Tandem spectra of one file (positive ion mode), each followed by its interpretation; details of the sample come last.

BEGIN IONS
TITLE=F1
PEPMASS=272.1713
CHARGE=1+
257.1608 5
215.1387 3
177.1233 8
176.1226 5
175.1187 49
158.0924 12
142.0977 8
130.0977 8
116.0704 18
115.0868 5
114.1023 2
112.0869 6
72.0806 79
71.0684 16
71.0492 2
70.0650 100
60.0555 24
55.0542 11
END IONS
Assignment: Likely formula C11H21N5O3 ([M+H]+, ion C11H22N5O3+). Likely class: Carboxylic acids and derivatives. (p = 0.99). Retention time: 753 s. CE 50.
Annotated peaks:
- 55.0542: C4H7+
- 70.0650: C4H8N+
- 72.0806: C4H10N+
- 112.0869: C5H10N3+
- 115.0868: C5H11N2O+
- 116.0704: C5H10NO2+
- 130.0977: C5H12N3O+
- 142.0977: C6H12N3O+
- 158.0924: C6H12N3O2+
- 175.1187: C6H15N4O2+

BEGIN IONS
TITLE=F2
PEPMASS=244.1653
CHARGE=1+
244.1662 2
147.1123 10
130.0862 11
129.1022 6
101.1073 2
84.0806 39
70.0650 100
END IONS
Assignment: Ion formula C11H22N3O3+; adduct and structure open. Likely class: Carboxylic acids and derivatives. (p = 1.00). Retention time: 752 s. CE 50.
Annotated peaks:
- 70.0650: C4H8N+
- 84.0806: C5H10N+
- 129.1022: C6H13N2O+
- 130.0862: C6H12NO2+
- 147.1123: C6H15N2O2+
- 244.1662: precursor

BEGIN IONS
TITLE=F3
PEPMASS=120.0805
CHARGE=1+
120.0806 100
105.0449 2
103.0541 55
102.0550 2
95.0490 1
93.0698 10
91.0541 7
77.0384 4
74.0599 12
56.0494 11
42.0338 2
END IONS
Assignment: Ion formula C8H10N+; adduct and structure open. Possibly formed in the source. (p = 1.00). Retention time: 753 s. CE 50.
Annotated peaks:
- 56.0494: C3H6N+
- 77.0384: C6H5+
- 91.0541: C7H7+
- 93.0698: C7H9+
- 103.0541: C8H7+
- 120.0806: precursor

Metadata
Source: Escherichia coli
Mass spectrometer: Thermo Orbitrap Exploris 240
Dose: 4x MIC
Time: 0 h
Strain: clinical isolate
Material: culture supernatant
Dataset: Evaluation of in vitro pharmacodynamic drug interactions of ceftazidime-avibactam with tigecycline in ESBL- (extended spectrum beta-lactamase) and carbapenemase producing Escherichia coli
